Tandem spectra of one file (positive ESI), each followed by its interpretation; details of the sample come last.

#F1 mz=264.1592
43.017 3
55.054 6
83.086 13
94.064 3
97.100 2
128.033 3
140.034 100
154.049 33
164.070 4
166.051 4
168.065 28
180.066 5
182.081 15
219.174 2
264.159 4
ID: C15H22NO3+; most likely C15H21NO3 as [M+H]+. No structure assigned. Retention 523 s.
Chance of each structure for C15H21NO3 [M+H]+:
Pyridoxatin, C=CC1CC(C)CC(C)C1c1c(O)ccn(O)c1=O, p=0.38
CC1CCC2C(C1)c1c(ccn(O)c1=O)OC2(C)C, p=0.11
C=C(C)C1CCC(C)CC1c1c(O)ccn(O)c1=O, p=0.07
CC1CC(C)C2c3c(ccn(O)c3=O)OC(C)C2C1 (in silico), p=0.05
other, p=0.39
Peaks:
55.054: C4H7+
83.086: C6H11+
140.034: C6H6NO3+
154.049: C7H8NO3+
164.070: C9H10NO2+
168.065: C8H10NO3+ loss of C7H12
180.066: C9H10NO3+ loss of C6H12
182.081: C9H12NO3+ loss of C6H10
264.159: C15H22NO3+ (precursor)

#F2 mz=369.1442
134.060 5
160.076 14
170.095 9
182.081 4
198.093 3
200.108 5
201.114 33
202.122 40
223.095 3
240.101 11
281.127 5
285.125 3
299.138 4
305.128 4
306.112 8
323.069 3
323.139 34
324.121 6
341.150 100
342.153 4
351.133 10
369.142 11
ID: C20H21N2O5+; most likely C20H20N2O5 as [M+H]+. No structure assigned. Retention 525 s.
Peaks:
134.060: C8H8NO+
160.076: C10H10NO+
170.095: C12H12N+
182.081: C9H12NO3+
201.114: C13H15NO+•
202.122: C13H16NO+
240.101: C15H14NO2+
281.127: C17H17N2O2+ loss of C3H4O3
299.138: C17H19N2O3+ loss of C3H2O2
306.112: C19H16NO3+ loss of CH5NO2
323.139: C19H19N2O3+ loss of CH2O2
324.121: C19H18NO4+ loss of CH3NO
341.150: C19H21N2O4+ loss of CO
351.133: C20H19N2O4+ loss of H2O
369.142: C20H21N2O5+ (precursor)

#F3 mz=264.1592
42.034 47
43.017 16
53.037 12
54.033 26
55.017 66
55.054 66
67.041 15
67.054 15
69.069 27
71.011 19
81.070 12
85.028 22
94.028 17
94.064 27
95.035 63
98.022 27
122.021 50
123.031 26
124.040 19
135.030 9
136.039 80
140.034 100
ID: C15H22NO3+; most likely C15H21NO3 as [M+H]+. No structure assigned. Retention 535 s.
Chance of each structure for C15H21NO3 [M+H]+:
Pyridoxatin, C=CC1CC(C)CC(C)C1c1c(O)ccn(O)c1=O, p=0.48
C=C(C)C1CCC(C)CC1c1c(O)ccn(O)c1=O, p=0.06
CC1CCC2C(C1)c1c(ccn(O)c1=O)OC2(C)C, p=0.06
other, p=0.40
Peaks:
42.034: C2H4N+
43.017: C2H3O+
54.033: C3H4N+
55.017: C3H3O+
55.054: C4H7+
67.054: C5H7+
81.070: C6H9+
85.028: C4H5O2+
94.028: C5H4NO+
95.035: C5H5NO+•
123.031: C6H5NO2+•
124.040: C6H6NO2+
136.039: C7H6NO2+
140.034: C6H6NO3+

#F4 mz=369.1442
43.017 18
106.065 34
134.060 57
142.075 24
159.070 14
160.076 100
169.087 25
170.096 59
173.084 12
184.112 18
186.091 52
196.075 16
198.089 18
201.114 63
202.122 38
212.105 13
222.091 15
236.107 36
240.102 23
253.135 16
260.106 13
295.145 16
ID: C20H21N2O5+; most likely C20H20N2O5 as [M+H]+. No structure assigned. Retention 527 s.
Peaks:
43.017: C2H3O+
106.065: C7H8N+
134.060: C8H8NO+
160.076: C10H10NO+
169.087: C12H11N+•
170.096: C12H12N+
184.112: C13H14N+
186.091: C12H12NO+
196.075: C13H10NO+
198.089: C10H14O4+•
201.114: C13H15NO+•
202.122: C13H16NO+
212.105: C11H16O4+•
222.091: C15H12NO+
236.107: C16H14NO+
240.102: C15H14NO2+
260.106: C18H14NO+
295.145: C18H19N2O2+ loss of C2H2O3

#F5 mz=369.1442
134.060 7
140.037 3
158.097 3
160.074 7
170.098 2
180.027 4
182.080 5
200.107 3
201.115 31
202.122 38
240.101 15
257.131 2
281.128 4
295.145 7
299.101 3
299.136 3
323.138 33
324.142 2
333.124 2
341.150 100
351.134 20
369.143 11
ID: C20H21N2O5+; most likely C20H20N2O5 as [M+H]+. No structure assigned. Retention 527 s.
Peaks:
134.060: C8H8NO+
182.080: C9H12NO3+
201.115: C13H15NO+•
202.122: C13H16NO+
240.101: C15H14NO2+
295.145: C18H19N2O2+ loss of C2H2O3
323.138: C19H19N2O3+ loss of CH2O2
341.150: C19H21N2O4+ loss of CO
351.134: C20H19N2O4+ loss of H2O
369.143: C20H21N2O5+ (precursor)

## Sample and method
Sample origin: Aspergillus section Flavi
Acquired on: Agilent Quadrupole Time-of-Flight LC/MS
Time: 7 days
Extract: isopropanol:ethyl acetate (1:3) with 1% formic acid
Medium: Czapek yeast agar (CYA)
Material: agar culture plugs
Study: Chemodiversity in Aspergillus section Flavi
